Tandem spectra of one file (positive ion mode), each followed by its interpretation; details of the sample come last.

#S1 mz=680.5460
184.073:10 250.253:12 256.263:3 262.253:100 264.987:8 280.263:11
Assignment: C40H74NO7+; most likely C40H75NO8 as [M+H-H2O]+. No structure assigned. Likely class: Sphingolipids. (p = 0.97). It comes off at 1914 s.
Peak formulas, by exact mass: m/z 280.263 C18H34NO+ | m/z 262.253 C18H32N+ | m/z 250.253 C17H32N+ | m/z 184.073 C9H12O4+•

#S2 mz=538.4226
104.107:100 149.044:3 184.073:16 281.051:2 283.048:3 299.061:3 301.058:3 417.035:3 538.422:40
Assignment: C28H61NO6P+; most likely C28H60NO6P as [M+H]+. No structure assigned. (p = 0.97). It comes off at 1922 s.
Peak formulas, by exact mass: m/z 538.422 C28H61NO6P+ (precursor) | m/z 184.073 C5H15NO4P+ | m/z 104.107 C5H14NO+

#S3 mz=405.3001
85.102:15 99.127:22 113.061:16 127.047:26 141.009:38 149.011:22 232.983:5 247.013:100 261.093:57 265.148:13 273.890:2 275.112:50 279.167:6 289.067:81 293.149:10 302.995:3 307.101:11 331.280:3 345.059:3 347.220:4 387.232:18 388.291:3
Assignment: No confident match or formula. It comes off at 1936 s.

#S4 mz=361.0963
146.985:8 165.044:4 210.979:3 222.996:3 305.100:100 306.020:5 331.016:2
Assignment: Not annotated. It comes off at 2033 s.

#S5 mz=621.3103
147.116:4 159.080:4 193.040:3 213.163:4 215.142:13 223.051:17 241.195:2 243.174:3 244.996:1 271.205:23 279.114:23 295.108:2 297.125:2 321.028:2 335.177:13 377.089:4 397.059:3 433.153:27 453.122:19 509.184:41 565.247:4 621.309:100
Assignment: C33H51O7P2+; most likely C33H50O7P2 as [M+H]+. No structure assigned. Likely class: Benzene and substituted derivatives. (p = 0.96). It comes off at 2043 s.
Peak formulas, by exact mass: m/z 621.309 C33H51O7P2+ (precursor) | m/z 565.247 C29H43O7P2+ loss of C4H8 | m/z 509.184 C25H35O7P2+ | m/z 453.122 C21H27O7P2+ | m/z 433.153 C19H31O7P2+ | m/z 397.059 C17H19O7P2+ | m/z 377.089 C15H23O7P2+ | m/z 335.177 C19H28O3P+ | m/z 297.125 C15H22O4P+ | m/z 279.114 C15H20O3P+ | m/z 271.205 C19H27O+ | m/z 243.174 C17H23O+ | m/z 241.195 C18H25+ | m/z 223.051 C11H12O3P+ | m/z 215.142 C15H19O+ | m/z 213.163 C16H21+ | m/z 159.080 C11H11O+ | m/z 147.116 C11H15+
Ranked candidates for C33H50O7P2 [M+H]+: CC(C)(C)c1ccc(OP2OCC3(CO2)COP(=O)(Oc2ccc(C(C)(C)C)cc2C(C)(C)C)OC3)c(C(C)(C)C)c1, p=0.30 | CC(C)(C)c1ccc(OP2(=O)OCC3(CO2)COP(=O)(c2ccc(C(C)(C)C)cc2C(C)(C)C)OC3)c(C(C)(C)C)c1 (in silico), p=0.04 | something else, p=0.66

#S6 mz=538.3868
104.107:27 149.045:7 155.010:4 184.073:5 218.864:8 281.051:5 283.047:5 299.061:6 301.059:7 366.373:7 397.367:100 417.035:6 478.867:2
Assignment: [M+H]+ of LPE 22:0, C27H56NO7P (rule-based lipid annotation). It comes off at 2074 s.
Peak formulas, by exact mass: m/z 397.367 C25H49O3+ | m/z 366.373 C24H48NO+

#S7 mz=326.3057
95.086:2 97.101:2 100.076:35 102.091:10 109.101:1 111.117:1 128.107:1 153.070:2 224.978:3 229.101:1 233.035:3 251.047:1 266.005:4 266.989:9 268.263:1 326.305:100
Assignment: Composition C20H40NO2+; not identified further. (p = 0.93). It comes off at 2095 s.
Peak formulas, by exact mass: m/z 326.305 C20H40NO2+ (precursor) | m/z 102.091 C5H12NO+ | m/z 100.076 C5H10NO+ | m/z 97.101 C7H13+ | m/z 95.086 C7H11+

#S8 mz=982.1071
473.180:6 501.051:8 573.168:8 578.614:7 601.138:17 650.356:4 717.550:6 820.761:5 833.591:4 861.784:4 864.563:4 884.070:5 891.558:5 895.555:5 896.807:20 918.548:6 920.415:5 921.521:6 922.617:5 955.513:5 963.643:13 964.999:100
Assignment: Not annotated. It comes off at 2102 s.

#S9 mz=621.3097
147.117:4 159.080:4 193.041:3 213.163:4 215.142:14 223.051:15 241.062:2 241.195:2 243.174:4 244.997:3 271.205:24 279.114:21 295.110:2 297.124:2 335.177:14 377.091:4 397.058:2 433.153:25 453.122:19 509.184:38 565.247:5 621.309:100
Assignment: C33H51O7P2+; most likely C33H50O7P2 as [M+H]+. No structure assigned. (p = 0.96). It comes off at 2112 s.
Peak formulas, by exact mass: m/z 621.309 C33H51O7P2+ (precursor) | m/z 565.247 C29H43O7P2+ loss of C4H8 | m/z 509.184 C25H35O7P2+ | m/z 453.122 C21H27O7P2+ | m/z 433.153 C19H31O7P2+ | m/z 397.058 C17H19O7P2+ | m/z 377.091 C15H23O7P2+ | m/z 335.177 C19H28O3P+ | m/z 297.124 C15H22O4P+ | m/z 295.110 C15H20O4P+ | m/z 279.114 C15H20O3P+ | m/z 271.205 C19H27O+ | m/z 244.997 C5H11O7P2+ | m/z 243.174 C17H23O+ | m/z 241.195 C18H25+ | m/z 241.062 C11H14O4P+ | m/z 223.051 C11H12O3P+ | m/z 215.142 C15H19O+ | m/z 213.163 C16H21+ | m/z 159.080 C11H11O+ | m/z 147.117 C11H15+
Ranked candidates for C33H50O7P2 [M+H]+: CC(C)(C)c1ccc(OP2OCC3(CO2)COP(=O)(Oc2ccc(C(C)(C)C)cc2C(C)(C)C)OC3)c(C(C)(C)C)c1, p=0.30 | CC(C)(C)c1ccc(OP2(=O)OCC3(CO2)COP(=O)(c2ccc(C(C)(C)C)cc2C(C)(C)C)OC3)c(C(C)(C)C)c1 (in silico), p=0.04 | something else, p=0.66

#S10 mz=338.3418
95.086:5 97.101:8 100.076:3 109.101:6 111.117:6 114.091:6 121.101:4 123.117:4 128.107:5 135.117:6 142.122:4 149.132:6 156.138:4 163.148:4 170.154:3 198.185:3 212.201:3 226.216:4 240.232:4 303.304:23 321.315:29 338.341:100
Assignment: C22H44NO+; most likely C22H43NO as [M+H]+. No structure assigned. Likely class: Fatty Acyls. (p = 0.98). It comes off at 2117 s.
Peak formulas, by exact mass: m/z 338.341 C22H44NO+ (precursor) | m/z 321.315 C22H41O+ loss of NH3 | m/z 303.304 C22H39+ loss of H2O + NH3 | m/z 240.232 C15H30NO+ loss of C7H14 | m/z 226.216 C14H28NO+ | m/z 212.201 C13H26NO+ | m/z 198.185 C12H24NO+ | m/z 170.154 C10H20NO+ | m/z 163.148 C12H19+ | m/z 156.138 C9H18NO+ | m/z 149.132 C11H17+ | m/z 142.122 C8H16NO+ | m/z 135.117 C10H15+ | m/z 128.107 C7H14NO+ | m/z 123.117 C9H15+ | m/z 121.101 C9H13+ | m/z 114.091 C6H12NO+ | m/z 111.117 C8H15+ | m/z 109.101 C8H13+ | m/z 100.076 C5H10NO+ | m/z 97.101 C7H13+ | m/z 95.086 C7H11+

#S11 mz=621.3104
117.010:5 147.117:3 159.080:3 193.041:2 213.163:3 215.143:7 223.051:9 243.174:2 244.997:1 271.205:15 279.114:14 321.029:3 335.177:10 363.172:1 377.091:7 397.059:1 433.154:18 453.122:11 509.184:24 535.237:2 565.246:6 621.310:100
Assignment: C33H51O7P2+; most likely C33H50O7P2 as [M+H]+. No structure assigned. (p = 0.96). It comes off at 2176 s.
Peak formulas, by exact mass: m/z 621.310 C33H51O7P2+ (precursor) | m/z 565.246 C29H43O7P2+ loss of C4H8 | m/z 535.237 C28H41O6P2+ loss of C5H10O | m/z 509.184 C25H35O7P2+ | m/z 453.122 C21H27O7P2+ | m/z 433.154 C19H31O7P2+ | m/z 397.059 C17H19O7P2+ | m/z 377.091 C15H23O7P2+ | m/z 363.172 C20H28O4P+ | m/z 335.177 C19H28O3P+ | m/z 321.029 C11H15O7P2+ | m/z 279.114 C15H20O3P+ | m/z 271.205 C19H27O+ | m/z 244.997 C5H11O7P2+ | m/z 243.174 C17H23O+ | m/z 223.051 C11H12O3P+ | m/z 215.143 C15H19O+ | m/z 213.163 C16H21+ | m/z 159.080 C11H11O+ | m/z 147.117 C11H15+
Ranked candidates for C33H50O7P2 [M+H]+: CC(C)(C)c1ccc(OP2OCC3(CO2)COP(=O)(Oc2ccc(C(C)(C)C)cc2C(C)(C)C)OC3)c(C(C)(C)C)c1, p=0.30 | CC(C)(C)c1ccc(OP2(=O)OCC3(CO2)COP(=O)(c2ccc(C(C)(C)C)cc2C(C)(C)C)OC3)c(C(C)(C)C)c1 (in silico), p=0.04 | something else, p=0.66

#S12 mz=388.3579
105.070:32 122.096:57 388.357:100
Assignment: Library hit: CCCCCCCCCCCCCCCCCC(=O)NCCc1ccccc1; C26H45NO; [M+H]+. Branching and double-bond position are not determined by this spectrum. It comes off at 2180 s.
Peak formulas, by exact mass: m/z 388.357 C26H46NO+ (precursor) | m/z 122.096 C8H12N+ | m/z 105.070 C8H9+

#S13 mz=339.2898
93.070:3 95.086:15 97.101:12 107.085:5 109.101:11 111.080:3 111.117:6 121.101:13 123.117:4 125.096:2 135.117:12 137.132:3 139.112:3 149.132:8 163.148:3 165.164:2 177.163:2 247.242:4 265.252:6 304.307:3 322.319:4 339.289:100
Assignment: Composition C21H39O3+; not identified further. (p = 1.00). It comes off at 2187 s.
Peak formulas, by exact mass: m/z 339.289 C21H39O3+ (precursor) | m/z 265.252 C18H33O+ loss of C3H6O2 | m/z 247.242 C18H31+ loss of C3H8O3 | m/z 177.163 C13H21+ | m/z 165.164 C12H21+ | m/z 163.148 C12H19+ | m/z 149.132 C11H17+ | m/z 139.112 C9H15O+ | m/z 137.132 C10H17+ | m/z 135.117 C10H15+ | m/z 125.096 C8H13O+ | m/z 123.117 C9H15+ | m/z 121.101 C9H13+ | m/z 111.117 C8H15+ | m/z 111.080 C7H11O+ | m/z 109.101 C8H13+ | m/z 107.085 C8H11+ | m/z 97.101 C7H13+ | m/z 95.086 C7H11+ | m/z 93.070 C7H9+

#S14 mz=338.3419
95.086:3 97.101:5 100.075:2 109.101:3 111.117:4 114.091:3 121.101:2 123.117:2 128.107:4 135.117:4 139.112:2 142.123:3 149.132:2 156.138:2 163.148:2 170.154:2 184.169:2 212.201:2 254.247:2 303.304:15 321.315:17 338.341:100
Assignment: C22H44NO+; most likely C22H43NO as [M+H]+. No structure assigned. Likely class: Fatty Acyls. (p = 0.98). It comes off at 2188 s.
Peak formulas, by exact mass: m/z 338.341 C22H44NO+ (precursor) | m/z 321.315 C22H41O+ loss of NH3 | m/z 303.304 C22H39+ loss of H2O + NH3 | m/z 254.247 C16H32NO+ loss of C6H12 | m/z 212.201 C13H26NO+ | m/z 184.169 C11H22NO+ | m/z 170.154 C10H20NO+ | m/z 163.148 C12H19+ | m/z 156.138 C9H18NO+ | m/z 149.132 C11H17+ | m/z 142.123 C8H16NO+ | m/z 139.112 C9H15O+ | m/z 135.117 C10H15+ | m/z 128.107 C7H14NO+ | m/z 123.117 C9H15+ | m/z 121.101 C9H13+ | m/z 114.091 C6H12NO+ | m/z 111.117 C8H15+ | m/z 109.101 C8H13+ | m/z 100.075 C5H10NO+ | m/z 97.101 C7H13+ | m/z 95.086 C7H11+

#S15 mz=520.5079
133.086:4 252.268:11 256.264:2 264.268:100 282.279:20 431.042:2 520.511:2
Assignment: Head-group and chain ions give ceramide: Cer 18:1;O2/16:0, C34H67NO3, [M+H-H2O]+. Double-bond positions are not determined. It comes off at 2215 s.
Peak formulas, by exact mass: m/z 520.511 C34H66NO2+ (precursor) | m/z 282.279 C18H36NO+ | m/z 264.268 C18H34N+ | m/z 252.268 C17H34N+

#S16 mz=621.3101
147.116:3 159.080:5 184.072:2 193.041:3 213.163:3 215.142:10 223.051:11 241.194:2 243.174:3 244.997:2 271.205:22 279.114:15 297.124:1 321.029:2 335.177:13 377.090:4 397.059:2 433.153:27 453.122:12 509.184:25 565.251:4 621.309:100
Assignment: C33H51O7P2+; most likely C33H50O7P2 as [M+H]+. No structure assigned. Likely class: Benzene and substituted derivatives. (p = 0.96). It comes off at 2240 s.
Peak formulas, by exact mass: m/z 621.309 C33H51O7P2+ (precursor) | m/z 509.184 C25H35O7P2+ | m/z 453.122 C21H27O7P2+ | m/z 433.153 C19H31O7P2+ | m/z 397.059 C17H19O7P2+ | m/z 377.090 C15H23O7P2+ | m/z 335.177 C19H28O3P+ | m/z 321.029 C11H15O7P2+ | m/z 297.124 C15H22O4P+ | m/z 279.114 C15H20O3P+ | m/z 271.205 C19H27O+ | m/z 244.997 C5H11O7P2+ | m/z 243.174 C17H23O+ | m/z 241.194 C18H25+ | m/z 223.051 C11H12O3P+ | m/z 215.142 C15H19O+ | m/z 213.163 C16H21+ | m/z 159.080 C11H11O+ | m/z 147.116 C11H15+
Ranked candidates for C33H50O7P2 [M+H]+: CC(C)(C)c1ccc(OP2OCC3(CO2)COP(=O)(Oc2ccc(C(C)(C)C)cc2C(C)(C)C)OC3)c(C(C)(C)C)c1, p=0.30 | CC(C)(C)c1ccc(OP2(=O)OCC3(CO2)COP(=O)(c2ccc(C(C)(C)C)cc2C(C)(C)C)OC3)c(C(C)(C)C)c1 (in silico), p=0.04 | something else, p=0.66

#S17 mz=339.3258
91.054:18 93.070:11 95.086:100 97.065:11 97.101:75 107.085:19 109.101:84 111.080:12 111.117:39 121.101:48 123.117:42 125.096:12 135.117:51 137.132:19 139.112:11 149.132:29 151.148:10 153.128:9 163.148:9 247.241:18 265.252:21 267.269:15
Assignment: Composition C22H43O2+; not identified further. (p = 0.98). It comes off at 2255 s.
Peak formulas, by exact mass: m/z 267.269 C18H35O+ loss of C4H8O | m/z 265.252 C18H33O+ loss of C4H10O | m/z 163.148 C12H19+ | m/z 153.128 C10H17O+ | m/z 151.148 C11H19+ | m/z 149.132 C11H17+ | m/z 139.112 C9H15O+ | m/z 137.132 C10H17+ | m/z 135.117 C10H15+ | m/z 125.096 C8H13O+ | m/z 123.117 C9H15+ | m/z 121.101 C9H13+ | m/z 111.117 C8H15+ | m/z 111.080 C7H11O+ | m/z 109.101 C8H13+ | m/z 107.085 C8H11+ | m/z 97.101 C7H13+ | m/z 97.065 C6H9O+ | m/z 95.086 C7H11+ | m/z 93.070 C7H9+ | m/z 91.054 C7H7+

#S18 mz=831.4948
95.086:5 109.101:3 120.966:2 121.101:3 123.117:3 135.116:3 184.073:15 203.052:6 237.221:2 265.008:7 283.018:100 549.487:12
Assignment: C41H77NaO13P+; most likely C41H77O13P as [M+Na]+. No structure assigned. Likely class: Glycerophospholipids. (p = 0.96). It comes off at 2270 s.
Peak formulas, by exact mass: m/z 283.018 C6H13NaO9P+ | m/z 265.008 C6H11NaO8P+ | m/z 203.052 C6H12NaO6+ | m/z 184.073 C9H12O4+• | m/z 95.086 C7H11+

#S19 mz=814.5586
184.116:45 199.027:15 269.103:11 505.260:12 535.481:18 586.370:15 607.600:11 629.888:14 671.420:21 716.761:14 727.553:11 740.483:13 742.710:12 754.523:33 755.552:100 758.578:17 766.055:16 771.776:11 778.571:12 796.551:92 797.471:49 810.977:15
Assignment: Unknown. It comes off at 2276 s.

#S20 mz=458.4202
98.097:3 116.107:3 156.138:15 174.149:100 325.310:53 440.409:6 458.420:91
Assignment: C27H56NO4+; most likely C27H55NO4 as [M+H]+. No structure assigned. (p = 0.94). It comes off at 2290 s.
Peak formulas, by exact mass: m/z 458.420 C27H56NO4+ (precursor) | m/z 440.409 C27H54NO3+ loss of H2O | m/z 325.310 C21H41O2+ | m/z 174.149 C9H20NO2+ | m/z 156.138 C9H18NO+
Ranked candidates for C27H55NO4 [M+H]+: CCCCCCCCCCCCCCCCCC(=O)OC(C)CN(CC(C)O)CC(C)O (in silico), p=0.10 | something else, p=0.90

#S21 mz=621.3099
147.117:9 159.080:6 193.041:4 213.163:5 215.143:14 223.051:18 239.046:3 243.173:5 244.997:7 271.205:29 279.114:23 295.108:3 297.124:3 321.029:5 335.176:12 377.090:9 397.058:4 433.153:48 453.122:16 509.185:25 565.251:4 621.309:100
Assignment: C33H51O7P2+; most likely C33H50O7P2 as [M+H]+. No structure assigned. Likely class: Benzene and substituted derivatives. (p = 0.96). It comes off at 2310 s.
Peak formulas, by exact mass: m/z 621.309 C33H51O7P2+ (precursor) | m/z 509.185 C25H35O7P2+ | m/z 453.122 C21H27O7P2+ | m/z 433.153 C19H31O7P2+ | m/z 397.058 C17H19O7P2+ | m/z 377.090 C15H23O7P2+ | m/z 335.176 C19H28O3P+ | m/z 321.029 C11H15O7P2+ | m/z 297.124 C15H22O4P+ | m/z 279.114 C15H20O3P+ | m/z 271.205 C19H27O+ | m/z 244.997 C5H11O7P2+ | m/z 243.173 C17H23O+ | m/z 239.046 C11H12O4P+ | m/z 223.051 C11H12O3P+ | m/z 215.143 C15H19O+ | m/z 213.163 C16H21+ | m/z 159.080 C11H11O+ | m/z 147.117 C11H15+
Ranked candidates for C33H50O7P2 [M+H]+: CC(C)(C)c1ccc(OP2OCC3(CO2)COP(=O)(Oc2ccc(C(C)(C)C)cc2C(C)(C)C)OC3)c(C(C)(C)C)c1, p=0.30 | CC(C)(C)c1ccc(OP2(=O)OCC3(CO2)COP(=O)(c2ccc(C(C)(C)C)cc2C(C)(C)C)OC3)c(C(C)(C)C)c1 (in silico), p=0.04 | something else, p=0.66

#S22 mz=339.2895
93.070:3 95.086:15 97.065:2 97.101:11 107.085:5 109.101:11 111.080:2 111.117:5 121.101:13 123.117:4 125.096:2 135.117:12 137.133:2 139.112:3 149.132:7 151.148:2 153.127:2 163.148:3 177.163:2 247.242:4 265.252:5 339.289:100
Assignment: Lipid MG 18:1 (C21H40O4, [M+H-H2O]+), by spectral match. The chain is known only by its carbons and double bonds. Belongs to monoacylglycerol. It comes off at 2314 s.
Peak formulas, by exact mass: m/z 339.289 C21H39O3+ (precursor) | m/z 265.252 C18H33O+ loss of C3H6O2 | m/z 247.242 C18H31+ loss of C3H8O3 | m/z 177.163 C13H21+ | m/z 163.148 C12H19+ | m/z 153.127 C10H17O+ | m/z 151.148 C11H19+ | m/z 149.132 C11H17+ | m/z 139.112 C9H15O+ | m/z 137.133 C10H17+ | m/z 135.117 C10H15+ | m/z 125.096 C8H13O+ | m/z 123.117 C9H15+ | m/z 121.101 C9H13+ | m/z 111.117 C8H15+ | m/z 111.080 C7H11O+ | m/z 109.101 C8H13+ | m/z 107.085 C8H11+ | m/z 97.101 C7H13+ | m/z 97.065 C6H9O+ | m/z 95.086 C7H11+ | m/z 93.070 C7H9+

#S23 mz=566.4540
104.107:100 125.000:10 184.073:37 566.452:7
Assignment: Composition C30H65NO6P+; not identified further. Likely class: Glycerophospholipids. (p = 1.00). It comes off at 2350 s.
Peak formulas, by exact mass: m/z 566.452 C30H65NO6P+ (precursor) | m/z 184.073 C5H15NO4P+ | m/z 125.000 C2H6O4P+ | m/z 104.107 C5H14NO+

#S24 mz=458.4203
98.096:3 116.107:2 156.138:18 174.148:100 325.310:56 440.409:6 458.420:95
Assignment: C27H56NO4+; most likely C27H55NO4 as [M+H]+. No structure assigned. Likely class: Fatty Acyls. (p = 0.94). It comes off at 2356 s.
Peak formulas, by exact mass: m/z 458.420 C27H56NO4+ (precursor) | m/z 440.409 C27H54NO3+ loss of H2O | m/z 325.310 C21H41O2+ | m/z 174.148 C9H20NO2+ | m/z 156.138 C9H18NO+
Ranked candidates for C27H55NO4 [M+H]+: CCCCCCCCCCCCCCCCCC(=O)OC(C)CN(CC(C)O)CC(C)O (in silico), p=0.10 | something else, p=0.90

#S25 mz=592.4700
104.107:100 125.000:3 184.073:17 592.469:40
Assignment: Lipid LPC O-24:1 (C32H66NO6P, [M+H]+); chains and positions are not fixed. (p = 0.94). It comes off at 2383 s.
Peak formulas, by exact mass: m/z 592.469 C32H67NO6P+ (precursor) | m/z 184.073 C5H15NO4P+ | m/z 104.107 C5H14NO+

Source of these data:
Source: Homo sapiens
Instrument: LTQ Orbitrap Velos
Material: cultured lung cells, lipid extract
Method: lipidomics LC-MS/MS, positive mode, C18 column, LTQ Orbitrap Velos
Treatment: pandemic H1N1 influenza virus (Cal04)
Extract: MPLEx chloroform/methanol, organic phase (lipids)
Time: 36 h
Strain: Calu-3
Project: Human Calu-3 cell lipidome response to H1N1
Tags: omics, lipidomics, H7N9
Repository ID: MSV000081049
